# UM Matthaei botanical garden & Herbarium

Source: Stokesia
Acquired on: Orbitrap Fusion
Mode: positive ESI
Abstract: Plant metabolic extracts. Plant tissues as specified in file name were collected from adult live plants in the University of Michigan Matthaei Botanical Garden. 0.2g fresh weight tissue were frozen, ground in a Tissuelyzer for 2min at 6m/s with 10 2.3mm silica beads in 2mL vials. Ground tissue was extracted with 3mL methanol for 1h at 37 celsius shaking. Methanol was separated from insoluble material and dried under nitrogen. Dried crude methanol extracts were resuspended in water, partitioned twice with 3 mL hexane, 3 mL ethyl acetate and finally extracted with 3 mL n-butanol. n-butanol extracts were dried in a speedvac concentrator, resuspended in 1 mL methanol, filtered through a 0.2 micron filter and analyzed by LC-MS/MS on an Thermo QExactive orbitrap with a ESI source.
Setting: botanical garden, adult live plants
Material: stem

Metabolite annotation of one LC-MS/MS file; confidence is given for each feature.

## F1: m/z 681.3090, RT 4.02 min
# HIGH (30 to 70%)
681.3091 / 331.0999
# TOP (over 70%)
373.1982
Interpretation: Composition C32H50NaO14+; not identified further.
Annotated peaks: 681.3091: C32H50NaO14+ precursor | 373.1982: C20H30NaO5+ | 331.0999: C12H20NaO9+

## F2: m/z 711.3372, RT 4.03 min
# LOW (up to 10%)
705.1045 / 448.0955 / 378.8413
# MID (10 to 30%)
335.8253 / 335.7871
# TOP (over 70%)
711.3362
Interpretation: No annotation.

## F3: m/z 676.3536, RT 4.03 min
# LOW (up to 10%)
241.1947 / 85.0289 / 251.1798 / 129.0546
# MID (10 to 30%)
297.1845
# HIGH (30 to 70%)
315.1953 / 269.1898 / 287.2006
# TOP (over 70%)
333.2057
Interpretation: C32H54NO14+; most likely C32H50O14 as [M+NH4]+. No structure assigned.
Annotated peaks: 333.2057: C20H29O4+ | 315.1953: C20H27O3+ | 297.1845: C20H25O2+ | 287.2006: C19H27O2+ | 269.1898: C19H25O+ | 251.1798: C19H23+ | 241.1947: C18H25+ | 129.0546: C6H9O3+ | 85.0289: C4H5O2+

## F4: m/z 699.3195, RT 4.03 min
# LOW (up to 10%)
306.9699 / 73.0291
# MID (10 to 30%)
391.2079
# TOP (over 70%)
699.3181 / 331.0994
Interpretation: Composition C32H52NaO15+; not identified further.
Annotated peaks: 699.3181: C32H52NaO15+ precursor | 391.2079: C20H32NaO6+ | 331.0994: C12H20NaO9+ | 73.0291: C3H5O2+

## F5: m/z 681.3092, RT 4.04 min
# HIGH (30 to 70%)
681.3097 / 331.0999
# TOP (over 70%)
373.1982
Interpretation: Composition C32H50NaO14+; not identified further.
Annotated peaks: 681.3097: C32H50NaO14+ precursor | 373.1982: C20H30NaO5+ | 331.0999: C12H20NaO9+

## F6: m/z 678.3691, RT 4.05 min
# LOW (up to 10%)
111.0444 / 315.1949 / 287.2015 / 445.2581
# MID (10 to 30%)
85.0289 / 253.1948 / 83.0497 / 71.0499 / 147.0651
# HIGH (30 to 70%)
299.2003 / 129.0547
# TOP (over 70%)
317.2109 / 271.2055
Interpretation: C32H56NO14+; most likely C32H52O14 as [M+NH4]+. No structure assigned. Likely class: Prenol lipids.
Annotated peaks: 317.2109: C20H29O3+ | 315.1949: C20H27O3+ | 299.2003: C20H27O2+ | 287.2015: C19H27O2+ | 271.2055: C19H27O+ | 253.1948: C19H25+ | 147.0651: C6H11O4+ | 129.0547: C6H9O3+ | 111.0444: C6H7O2+ | 85.0289: C4H5O2+ | 83.0497: C5H7O+ | 71.0499: C4H7O+

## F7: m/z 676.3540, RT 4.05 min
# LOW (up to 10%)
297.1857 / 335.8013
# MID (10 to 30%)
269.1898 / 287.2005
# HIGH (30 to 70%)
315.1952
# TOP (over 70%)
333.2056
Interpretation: C32H54NO14+; most likely C32H50O14 as [M+NH4]+. No structure assigned. Likely class: Prenol lipids.
Annotated peaks: 333.2056: C20H29O4+ | 315.1952: C20H27O3+ | 297.1857: C20H25O2+ | 287.2005: C19H27O2+ | 269.1898: C19H25O+

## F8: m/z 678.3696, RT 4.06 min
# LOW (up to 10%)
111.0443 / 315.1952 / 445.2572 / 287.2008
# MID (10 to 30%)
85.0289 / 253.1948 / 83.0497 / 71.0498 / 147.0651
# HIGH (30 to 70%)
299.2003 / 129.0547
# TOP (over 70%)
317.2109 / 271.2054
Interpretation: C32H56NO14+; most likely C32H52O14 as [M+NH4]+. No structure assigned. Likely class: Prenol lipids.
Annotated peaks: 317.2109: C20H29O3+ | 315.1952: C20H27O3+ | 299.2003: C20H27O2+ | 287.2008: C19H27O2+ | 271.2054: C19H27O+ | 253.1948: C19H25+ | 147.0651: C6H11O4+ | 129.0547: C6H9O3+ | 111.0443: C6H7O2+ | 85.0289: C4H5O2+ | 83.0497: C5H7O+ | 71.0498: C4H7O+

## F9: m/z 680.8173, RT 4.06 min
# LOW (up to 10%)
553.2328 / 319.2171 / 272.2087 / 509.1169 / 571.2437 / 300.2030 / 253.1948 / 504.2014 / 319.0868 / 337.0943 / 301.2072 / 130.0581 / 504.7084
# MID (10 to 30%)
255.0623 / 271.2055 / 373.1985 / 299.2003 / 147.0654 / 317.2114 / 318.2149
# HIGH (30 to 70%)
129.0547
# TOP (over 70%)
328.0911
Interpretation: No confident match or formula.

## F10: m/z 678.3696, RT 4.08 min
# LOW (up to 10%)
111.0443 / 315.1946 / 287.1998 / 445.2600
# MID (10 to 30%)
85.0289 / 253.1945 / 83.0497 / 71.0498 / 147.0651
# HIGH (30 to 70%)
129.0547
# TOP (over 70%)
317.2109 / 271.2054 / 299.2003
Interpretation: C32H56NO14+; most likely C32H52O14 as [M+NH4]+. No structure assigned.
Annotated peaks: 317.2109: C20H29O3+ | 315.1946: C20H27O3+ | 299.2003: C20H27O2+ | 287.1998: C19H27O2+ | 271.2054: C19H27O+ | 253.1945: C19H25+ | 147.0651: C6H11O4+ | 129.0547: C6H9O3+ | 111.0443: C6H7O2+ | 85.0289: C4H5O2+ | 83.0497: C5H7O+ | 71.0498: C4H7O+

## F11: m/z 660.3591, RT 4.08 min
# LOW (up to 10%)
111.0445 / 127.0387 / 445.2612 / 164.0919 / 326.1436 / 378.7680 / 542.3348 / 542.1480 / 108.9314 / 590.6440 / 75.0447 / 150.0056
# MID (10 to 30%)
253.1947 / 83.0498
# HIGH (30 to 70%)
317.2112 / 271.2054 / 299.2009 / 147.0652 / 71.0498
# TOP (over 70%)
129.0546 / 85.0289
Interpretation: C32H54NO13+; most likely C32H50O13 as [M+NH4]+. No structure assigned.
Annotated peaks: 542.3348: C28H48NO9+ | 326.1436: C12H24NO9+ | 317.2112: C20H29O3+ | 299.2009: C20H27O2+ | 271.2054: C19H27O+ | 253.1947: C19H25+ | 164.0919: C6H14NO4+ | 147.0652: C6H11O4+ | 129.0546: C6H9O3+ | 127.0387: C6H7O3+ | 111.0445: C6H7O2+ | 85.0289: C4H5O2+ | 83.0498: C5H7O+ | 75.0447: C3H7O2+ | 71.0498: C4H7O+

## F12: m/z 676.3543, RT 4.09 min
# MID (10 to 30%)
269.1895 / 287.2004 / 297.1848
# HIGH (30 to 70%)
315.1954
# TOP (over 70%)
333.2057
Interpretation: C32H54NO14+; most likely C32H50O14 as [M+NH4]+. No structure assigned. Likely class: Prenol lipids.
Annotated peaks: 333.2057: C20H29O4+ | 315.1954: C20H27O3+ | 297.1848: C20H25O2+ | 287.2004: C19H27O2+ | 269.1895: C19H25O+

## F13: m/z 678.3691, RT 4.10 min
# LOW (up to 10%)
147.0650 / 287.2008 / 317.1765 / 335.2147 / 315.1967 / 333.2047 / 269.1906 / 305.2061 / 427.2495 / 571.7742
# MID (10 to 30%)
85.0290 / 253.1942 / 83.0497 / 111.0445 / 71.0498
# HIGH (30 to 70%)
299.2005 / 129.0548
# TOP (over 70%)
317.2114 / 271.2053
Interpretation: C32H56NO14+; most likely C32H52O14 as [M+NH4]+. No structure assigned. Likely class: Prenol lipids.
Annotated peaks: 333.2047: C20H29O4+ | 317.2114: C20H29O3+ | 317.1765: C19H25O4+ | 315.1967: C20H27O3+ | 299.2005: C20H27O2+ | 287.2008: C19H27O2+ | 271.2053: C19H27O+ | 269.1906: C19H25O+ | 253.1942: C19H25+ | 147.0650: C6H11O4+ | 129.0548: C6H9O3+ | 111.0445: C6H7O2+ | 85.0290: C4H5O2+ | 83.0497: C5H7O+ | 71.0498: C4H7O+

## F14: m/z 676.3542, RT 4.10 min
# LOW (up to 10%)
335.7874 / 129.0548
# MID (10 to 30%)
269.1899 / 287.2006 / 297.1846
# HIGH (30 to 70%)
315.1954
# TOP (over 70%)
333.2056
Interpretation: C32H54NO14+; most likely C32H50O14 as [M+NH4]+. No structure assigned. Likely class: Prenol lipids.
Annotated peaks: 333.2056: C20H29O4+ | 315.1954: C20H27O3+ | 297.1846: C20H25O2+ | 287.2006: C19H27O2+ | 269.1899: C19H25O+ | 129.0548: C6H9O3+

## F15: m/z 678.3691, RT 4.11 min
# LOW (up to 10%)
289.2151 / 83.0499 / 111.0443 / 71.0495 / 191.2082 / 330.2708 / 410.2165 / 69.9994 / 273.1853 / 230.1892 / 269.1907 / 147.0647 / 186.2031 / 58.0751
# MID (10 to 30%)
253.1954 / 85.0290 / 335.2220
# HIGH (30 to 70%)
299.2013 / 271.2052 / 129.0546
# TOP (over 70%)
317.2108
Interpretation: C32H56NO14+; most likely C32H52O14 as [M+NH4]+. No structure assigned.
Annotated peaks: 410.2165: C21H32NO7+ | 335.2220: C20H31O4+ | 317.2108: C20H29O3+ | 299.2013: C20H27O2+ | 289.2151: C19H29O2+ | 273.1853: C18H25O2+ | 271.2052: C19H27O+ | 269.1907: C19H25O+ | 253.1954: C19H25+ | 147.0647: C6H11O4+ | 129.0546: C6H9O3+ | 111.0443: C6H7O2+ | 85.0290: C4H5O2+ | 83.0499: C5H7O+ | 71.0495: C4H7O+

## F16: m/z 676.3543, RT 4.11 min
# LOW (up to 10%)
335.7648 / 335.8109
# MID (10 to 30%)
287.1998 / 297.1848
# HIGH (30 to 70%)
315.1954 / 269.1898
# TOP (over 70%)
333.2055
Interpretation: C32H54NO14+; most likely C32H50O14 as [M+NH4]+. No structure assigned. Likely class: Prenol lipids.
Annotated peaks: 333.2055: C20H29O4+ | 315.1954: C20H27O3+ | 297.1848: C20H25O2+ | 287.1998: C19H27O2+ | 269.1898: C19H25O+

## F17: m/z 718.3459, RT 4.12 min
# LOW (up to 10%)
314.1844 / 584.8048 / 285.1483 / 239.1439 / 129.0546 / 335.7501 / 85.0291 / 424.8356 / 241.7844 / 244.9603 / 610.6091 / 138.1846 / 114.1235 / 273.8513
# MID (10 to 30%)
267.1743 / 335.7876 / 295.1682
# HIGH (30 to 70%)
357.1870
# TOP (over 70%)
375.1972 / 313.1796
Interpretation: Unknown.

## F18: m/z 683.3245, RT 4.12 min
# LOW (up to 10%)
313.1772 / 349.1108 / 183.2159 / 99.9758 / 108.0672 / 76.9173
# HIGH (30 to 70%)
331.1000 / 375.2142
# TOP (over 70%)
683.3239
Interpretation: C32H52NaO14+; most likely C32H52O14 as [M+Na]+. No structure assigned. Likely class: Prenol lipids.
Annotated peaks: 683.3239: C32H52NaO14+ precursor | 375.2142: C20H32NaO5+ | 349.1108: C12H22NaO10+ | 331.1000: C12H20NaO9+ | 313.1772: C18H26NaO3+

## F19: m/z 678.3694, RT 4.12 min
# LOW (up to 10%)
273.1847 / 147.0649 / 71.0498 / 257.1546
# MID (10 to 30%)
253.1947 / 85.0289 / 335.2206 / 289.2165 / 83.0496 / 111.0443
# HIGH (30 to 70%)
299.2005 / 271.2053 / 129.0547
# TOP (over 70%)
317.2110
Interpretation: C32H56NO14+; most likely C32H52O14 as [M+NH4]+. No structure assigned. Likely class: Prenol lipids.
Annotated peaks: 335.2206: C20H31O4+ | 317.2110: C20H29O3+ | 299.2005: C20H27O2+ | 289.2165: C19H29O2+ | 273.1847: C18H25O2+ | 271.2053: C19H27O+ | 257.1546: C17H21O2+ | 253.1947: C19H25+ | 147.0649: C6H11O4+ | 129.0547: C6H9O3+ | 111.0443: C6H7O2+ | 85.0289: C4H5O2+ | 83.0496: C5H7O+ | 71.0498: C4H7O+

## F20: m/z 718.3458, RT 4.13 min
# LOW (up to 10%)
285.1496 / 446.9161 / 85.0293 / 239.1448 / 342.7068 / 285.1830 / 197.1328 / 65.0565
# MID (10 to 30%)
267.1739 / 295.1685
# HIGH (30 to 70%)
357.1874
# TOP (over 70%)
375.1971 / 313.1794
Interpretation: No annotation.

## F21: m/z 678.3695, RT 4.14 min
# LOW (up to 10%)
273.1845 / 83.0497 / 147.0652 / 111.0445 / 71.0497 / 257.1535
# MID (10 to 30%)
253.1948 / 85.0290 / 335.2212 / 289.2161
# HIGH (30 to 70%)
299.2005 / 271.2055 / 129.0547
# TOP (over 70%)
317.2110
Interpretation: C32H56NO14+; most likely C32H52O14 as [M+NH4]+. No structure assigned.
Annotated peaks: 335.2212: C20H31O4+ | 317.2110: C20H29O3+ | 299.2005: C20H27O2+ | 289.2161: C19H29O2+ | 273.1845: C18H25O2+ | 271.2055: C19H27O+ | 257.1535: C17H21O2+ | 253.1948: C19H25+ | 147.0652: C6H11O4+ | 129.0547: C6H9O3+ | 111.0445: C6H7O2+ | 85.0290: C4H5O2+ | 83.0497: C5H7O+ | 71.0497: C4H7O+

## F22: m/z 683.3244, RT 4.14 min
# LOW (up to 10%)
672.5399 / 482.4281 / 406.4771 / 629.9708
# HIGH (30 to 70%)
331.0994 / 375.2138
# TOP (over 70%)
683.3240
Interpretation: Composition C32H52NaO14+; not identified further.
Annotated peaks: 683.3240: C32H52NaO14+ precursor | 375.2138: C20H32NaO5+ | 331.0994: C12H20NaO9+

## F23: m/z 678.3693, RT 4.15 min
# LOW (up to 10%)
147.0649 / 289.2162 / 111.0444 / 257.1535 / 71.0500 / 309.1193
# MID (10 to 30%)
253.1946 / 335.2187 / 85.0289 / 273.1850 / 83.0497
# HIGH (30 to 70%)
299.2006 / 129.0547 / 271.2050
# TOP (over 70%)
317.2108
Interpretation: C32H56NO14+; most likely C32H52O14 as [M+NH4]+. No structure assigned.
Annotated peaks: 317.2108: C20H29O3+ | 309.1193: C12H21O9+ | 299.2006: C20H27O2+ | 289.2162: C19H29O2+ | 273.1850: C18H25O2+ | 271.2050: C19H27O+ | 257.1535: C17H21O2+ | 253.1946: C19H25+ | 147.0649: C6H11O4+ | 129.0547: C6H9O3+ | 111.0444: C6H7O2+ | 85.0289: C4H5O2+ | 83.0497: C5H7O+ | 71.0500: C4H7O+

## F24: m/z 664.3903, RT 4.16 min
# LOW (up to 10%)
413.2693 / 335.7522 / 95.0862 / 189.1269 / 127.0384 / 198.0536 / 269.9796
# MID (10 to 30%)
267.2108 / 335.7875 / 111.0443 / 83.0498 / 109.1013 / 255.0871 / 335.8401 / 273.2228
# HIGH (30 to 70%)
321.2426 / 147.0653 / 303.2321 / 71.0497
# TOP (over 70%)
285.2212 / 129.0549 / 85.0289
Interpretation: C32H58NO13+; most likely C32H54O13 as [M+NH4]+. No structure assigned. Likely class: Prenol lipids.
Annotated peaks: 321.2426: C20H33O3+ | 303.2321: C20H31O2+ | 285.2212: C20H29O+ | 273.2228: C19H29O+ | 267.2108: C20H27+ | 255.0871: C12H15O6+ | 189.1269: C13H17O+ | 147.0653: C6H11O4+ | 129.0549: C6H9O3+ | 127.0384: C6H7O3+ | 111.0443: C6H7O2+ | 109.1013: C8H13+ | 95.0862: C7H11+ | 85.0289: C4H5O2+ | 83.0498: C5H7O+ | 71.0497: C4H7O+

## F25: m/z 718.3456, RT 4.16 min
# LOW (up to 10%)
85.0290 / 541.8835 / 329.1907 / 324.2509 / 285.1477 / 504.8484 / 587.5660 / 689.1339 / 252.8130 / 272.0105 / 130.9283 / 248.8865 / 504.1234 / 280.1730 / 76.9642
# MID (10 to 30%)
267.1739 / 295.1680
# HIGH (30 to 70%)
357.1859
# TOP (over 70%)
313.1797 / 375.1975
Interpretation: No annotation.
